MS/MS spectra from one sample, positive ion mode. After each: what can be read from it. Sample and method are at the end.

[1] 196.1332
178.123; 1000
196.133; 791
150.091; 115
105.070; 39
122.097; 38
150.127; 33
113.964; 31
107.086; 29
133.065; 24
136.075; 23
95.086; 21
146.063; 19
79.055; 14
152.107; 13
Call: The ion is C11H18NO2+. tR 5.9 min.

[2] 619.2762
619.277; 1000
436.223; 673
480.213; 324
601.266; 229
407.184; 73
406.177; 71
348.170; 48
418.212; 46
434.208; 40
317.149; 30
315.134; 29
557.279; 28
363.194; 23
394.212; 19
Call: C33H39N4O8+; most likely C33H38N4O8 as [M+H]+. No structure assigned. tR 6.2 min.

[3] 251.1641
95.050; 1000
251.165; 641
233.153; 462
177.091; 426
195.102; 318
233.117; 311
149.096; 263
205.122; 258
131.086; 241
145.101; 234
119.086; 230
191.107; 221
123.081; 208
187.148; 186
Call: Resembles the [M+H-H2O]+ spectrum of artemisinin (CC1CCC2C(C)C(=O)OC3OC4(C)CCC1C32OO4, m/z 265.1434); the precursor differs by +H2 -O. That gives C15H23O3+. The link is tentative. tR 6.4 min.

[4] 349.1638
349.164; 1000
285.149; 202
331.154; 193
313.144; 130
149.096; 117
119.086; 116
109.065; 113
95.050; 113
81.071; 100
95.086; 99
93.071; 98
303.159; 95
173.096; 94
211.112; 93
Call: The ion is C19H25O6+. tR 5.1 min.

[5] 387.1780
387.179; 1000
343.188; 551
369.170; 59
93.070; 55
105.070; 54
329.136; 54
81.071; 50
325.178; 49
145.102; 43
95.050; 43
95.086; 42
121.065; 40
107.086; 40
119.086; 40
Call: C20H28NaO6+; most likely C20H28O6 as [M+Na]+. No structure assigned. tR 6.5 min.

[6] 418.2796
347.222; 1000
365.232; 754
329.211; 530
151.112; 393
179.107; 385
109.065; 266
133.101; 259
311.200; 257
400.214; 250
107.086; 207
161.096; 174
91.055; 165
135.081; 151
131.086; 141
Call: The ion is C21H40NO7+. This ion alone may not settle the call. tR 6.6 min.

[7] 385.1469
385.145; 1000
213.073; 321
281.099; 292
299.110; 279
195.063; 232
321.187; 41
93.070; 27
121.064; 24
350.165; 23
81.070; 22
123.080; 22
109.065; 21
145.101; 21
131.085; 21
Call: C16H26NaO9+; most likely C16H26O9 as [M+Na]+. No structure assigned. tR 6.1 min.
Structure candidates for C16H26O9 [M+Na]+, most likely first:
- CC(O)CC(=O)OC(C)CC(=O)OC(C)CC(=O)OC(C)CC(=O)O: 46%
- CCC(O)C(=O)OC(CC)C(=O)OC(CC)C(=O)OC(CC)C(=O)O: 4%
- something else: 50%

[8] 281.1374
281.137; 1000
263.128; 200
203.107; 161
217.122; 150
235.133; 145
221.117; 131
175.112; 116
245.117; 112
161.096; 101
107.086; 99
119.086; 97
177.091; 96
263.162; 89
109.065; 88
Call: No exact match. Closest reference: Dihydroartemisinin, CC1CCC2C(C)C(O)OC3OC4(C)CCC1C32OO4 ([M+H-2H2O]+ 249.1485), shifted by +31.9898 (+O2). Ion formula C15H21O5+. The link is tentative. tR 5.8 min.

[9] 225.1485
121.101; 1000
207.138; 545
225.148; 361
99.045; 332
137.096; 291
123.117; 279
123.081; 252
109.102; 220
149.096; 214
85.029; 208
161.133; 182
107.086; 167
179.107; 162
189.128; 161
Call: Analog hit: Walleminone | C=C1CC(O)C(O)C(C)C(=O)CC2C1CC2(C)C | [M+H]+ | delta -28.0313 | -C2H4. So [M+H]+ of C13H20O3. Treat the relationship as a lead only. tR 6.5 min.

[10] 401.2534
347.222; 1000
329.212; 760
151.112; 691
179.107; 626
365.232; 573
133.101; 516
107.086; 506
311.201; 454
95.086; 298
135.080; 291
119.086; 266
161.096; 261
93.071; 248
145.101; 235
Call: C21H37O7+; most likely C21H36O7 as [M+H]+. No structure assigned. tR 6.6 min.

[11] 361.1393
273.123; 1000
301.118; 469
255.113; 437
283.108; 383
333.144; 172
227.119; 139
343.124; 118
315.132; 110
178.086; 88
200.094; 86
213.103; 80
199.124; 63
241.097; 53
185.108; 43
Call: C18H21N2O6+; most likely C18H20N2O6 as [M+H]+. No structure assigned. tR 5.3 min.
Structure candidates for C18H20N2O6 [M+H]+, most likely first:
- CC1=C(CCC(=O)O)C(=Cc2[nH]c(C=O)c(C)c2CCC(=O)O)NC1=O (in silico): 9%
- Cc1c(-c2[nH]c(C=O)c(CCC(=O)O)c2C)[nH]c(C=O)c1CCC(=O)O (in silico): 3%
- Cc1c(C=O)[nH]c(-c2[nH]c(C=O)c(C)c2CCC(=O)O)c1CCC(=O)O (in silico): 3%
- something else: 85%

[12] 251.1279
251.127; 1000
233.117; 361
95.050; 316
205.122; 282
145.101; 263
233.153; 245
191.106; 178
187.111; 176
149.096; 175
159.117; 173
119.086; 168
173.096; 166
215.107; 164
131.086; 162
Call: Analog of parthenolide (C=C1C(=O)OC2C1CCC(C)=CCCC1(C)OC21); mass difference +1.9793, +O -CH2. Likely C14H18O4, observed as [M+H]+. Treat the relationship as a lead only. tR 5.0 min.

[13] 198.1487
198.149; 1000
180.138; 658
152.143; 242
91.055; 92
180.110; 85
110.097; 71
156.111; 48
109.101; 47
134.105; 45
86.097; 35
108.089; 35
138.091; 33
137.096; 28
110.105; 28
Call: The ion is C11H20NO2+. tR 5.4 min.

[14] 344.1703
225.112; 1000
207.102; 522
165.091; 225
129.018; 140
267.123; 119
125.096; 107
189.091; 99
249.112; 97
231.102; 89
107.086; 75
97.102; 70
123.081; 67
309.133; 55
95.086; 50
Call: C16H26NO7+; most likely C16H22O7 as [M+NH4]+. No structure assigned. tR 5.8 min.

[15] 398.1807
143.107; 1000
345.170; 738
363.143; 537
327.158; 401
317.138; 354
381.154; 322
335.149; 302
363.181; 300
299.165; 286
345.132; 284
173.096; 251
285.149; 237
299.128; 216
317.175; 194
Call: C19H28NO8+; most likely C19H24O8 as [M+NH4]+. No structure assigned. tR 5.3 min.

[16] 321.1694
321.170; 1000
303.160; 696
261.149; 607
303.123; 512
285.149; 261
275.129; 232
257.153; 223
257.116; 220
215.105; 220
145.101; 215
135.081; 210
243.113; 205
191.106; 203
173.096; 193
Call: The ion is C18H25O5+. tR 4.9 min.

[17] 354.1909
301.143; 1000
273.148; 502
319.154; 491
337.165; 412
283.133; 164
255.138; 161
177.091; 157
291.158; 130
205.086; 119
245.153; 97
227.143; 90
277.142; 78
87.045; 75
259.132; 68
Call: C18H28NO6+; most likely C18H24O6 as [M+NH4]+. No structure assigned. tR 6.7 min.

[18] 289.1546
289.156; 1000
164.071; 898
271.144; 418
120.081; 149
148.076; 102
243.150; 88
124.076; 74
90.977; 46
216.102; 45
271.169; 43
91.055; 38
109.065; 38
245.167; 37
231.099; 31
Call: The ion is C16H21N2O3+. tR 6.5 min.

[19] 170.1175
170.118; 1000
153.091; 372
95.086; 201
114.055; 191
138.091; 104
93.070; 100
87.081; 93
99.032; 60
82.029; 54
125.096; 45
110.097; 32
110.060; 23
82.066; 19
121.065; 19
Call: C9H16NO2+; most likely C9H15NO2 as [M+H]+. No structure assigned. tR 5.6 min.

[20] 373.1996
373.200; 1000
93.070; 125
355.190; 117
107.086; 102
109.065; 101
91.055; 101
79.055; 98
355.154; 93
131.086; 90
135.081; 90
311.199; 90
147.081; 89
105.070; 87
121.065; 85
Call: Best ion formula, uncertain: C22H29O5+. tR 6.7 min.

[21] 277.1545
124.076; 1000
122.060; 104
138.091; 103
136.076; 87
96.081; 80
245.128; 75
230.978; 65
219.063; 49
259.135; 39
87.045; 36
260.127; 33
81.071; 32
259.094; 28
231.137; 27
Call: The ion is C15H21N2O3+. tR 5.1 min.

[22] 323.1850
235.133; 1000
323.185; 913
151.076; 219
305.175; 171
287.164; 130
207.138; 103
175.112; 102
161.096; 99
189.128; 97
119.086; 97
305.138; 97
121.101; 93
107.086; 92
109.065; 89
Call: The ion is C18H27O5+. tR 6.2 min.

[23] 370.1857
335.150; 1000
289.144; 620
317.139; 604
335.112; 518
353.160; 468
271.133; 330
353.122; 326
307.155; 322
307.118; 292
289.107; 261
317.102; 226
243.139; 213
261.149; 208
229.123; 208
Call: C18H28NO7+; most likely C18H24O7 as [M+NH4]+. No structure assigned. tR 5.1 min.

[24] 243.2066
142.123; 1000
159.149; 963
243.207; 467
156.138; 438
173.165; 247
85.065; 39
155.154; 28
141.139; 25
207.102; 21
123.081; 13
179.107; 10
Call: C13H27N2O2+; most likely C13H26N2O2 as [M+H]+. No structure assigned. tR 4.9 min.
Structure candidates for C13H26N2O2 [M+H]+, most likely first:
- N-[4-(butanoylamino)butyl]-3-methylbutanamide, CCCC(=O)NCCCCNC(=O)CC(C)C: 28%
- CCCCC(=O)NCCCCNC(=O)CCC (in silico): 3%
- something else: 69%

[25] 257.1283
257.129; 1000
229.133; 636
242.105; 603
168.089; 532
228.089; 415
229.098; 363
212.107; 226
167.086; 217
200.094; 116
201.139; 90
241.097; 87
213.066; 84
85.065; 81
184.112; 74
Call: The ion is C15H17N2O2+. tR 6.3 min.

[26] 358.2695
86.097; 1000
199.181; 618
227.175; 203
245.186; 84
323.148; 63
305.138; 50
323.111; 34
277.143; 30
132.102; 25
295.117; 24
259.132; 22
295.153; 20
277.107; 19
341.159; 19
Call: C18H36N3O4+; most likely C18H35N3O4 as [M+H]+. No structure assigned. tR 5.1 min.

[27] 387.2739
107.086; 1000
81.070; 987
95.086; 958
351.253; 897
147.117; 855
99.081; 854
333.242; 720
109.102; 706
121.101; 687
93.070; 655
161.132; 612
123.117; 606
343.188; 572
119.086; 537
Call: C21H39O6+; most likely C21H38O6 as [M+H]+. No structure assigned. tR 6.8 min.

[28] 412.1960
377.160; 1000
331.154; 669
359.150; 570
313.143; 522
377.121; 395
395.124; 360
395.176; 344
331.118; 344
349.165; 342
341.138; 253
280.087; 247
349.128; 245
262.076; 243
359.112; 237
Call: C20H30NO8+; most likely C20H26O8 as [M+NH4]+. No structure assigned. tR 5.1 min.

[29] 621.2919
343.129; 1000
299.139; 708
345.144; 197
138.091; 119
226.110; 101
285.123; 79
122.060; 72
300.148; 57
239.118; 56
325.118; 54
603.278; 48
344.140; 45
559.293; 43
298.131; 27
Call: C33H41N4O8+; most likely C33H40N4O8 as [M+H]+. No structure assigned. tR 5.8 min.
Structure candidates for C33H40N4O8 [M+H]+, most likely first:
- C=CC1=C(C)C(=O)NC1(O)Cc1[nH]c(Cc2[nH]c3c(c2C)C(=O)CC3=C2NC(C(=O)O)C(C)C2CCC(=O)O)c(CC)c1CO: 16%
- C=CC1=C(C)C(=O)NC1(O)Cc1[nH]c(Cc2[nH]c3c(c2C)C(=O)CC3=C2NC(CC(=O)O)C(C)C2CC(=O)O)c(CC)c1CO: 4%
- something else: 80%

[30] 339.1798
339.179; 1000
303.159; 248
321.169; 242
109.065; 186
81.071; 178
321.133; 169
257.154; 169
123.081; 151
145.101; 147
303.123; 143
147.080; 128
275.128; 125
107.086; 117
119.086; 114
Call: C18H27O6+; most likely C18H26O6 as [M+H]+. No structure assigned. tR 5.6 min.

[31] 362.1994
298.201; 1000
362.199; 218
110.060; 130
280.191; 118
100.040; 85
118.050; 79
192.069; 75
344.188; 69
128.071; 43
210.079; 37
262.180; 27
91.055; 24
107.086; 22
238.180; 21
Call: Formula C17H31NO5S ([M+H]+), rings plus double bonds: 3. No structure assigned. tR 6.1 min.

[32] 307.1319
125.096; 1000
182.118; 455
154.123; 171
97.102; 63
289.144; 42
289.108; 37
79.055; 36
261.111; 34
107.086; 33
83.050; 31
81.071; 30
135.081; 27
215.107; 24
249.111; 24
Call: C12H23N2O5S+; most likely C12H22N2O5S as [M+H]+. No structure assigned. tR 5.1 min.
Structure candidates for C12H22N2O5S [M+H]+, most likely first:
- CCCCCC=CC(=O)NCC(=O)NCCS(=O)(=O)O (in silico): 18%
- something else: 82%

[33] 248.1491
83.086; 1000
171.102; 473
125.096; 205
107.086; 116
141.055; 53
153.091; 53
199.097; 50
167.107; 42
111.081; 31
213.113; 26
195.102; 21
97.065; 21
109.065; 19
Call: C11H22NO5+; most likely C11H18O5 as [M+NH4]+. No structure assigned. tR 4.9 min.

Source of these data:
Source given for the study: environmental samples
Acquired on: Q Exactive
Preparation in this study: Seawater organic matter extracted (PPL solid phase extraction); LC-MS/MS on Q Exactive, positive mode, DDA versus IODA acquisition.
Method: IODA acquisition, positive mode
Material: seawater dissolved organic matter
Project: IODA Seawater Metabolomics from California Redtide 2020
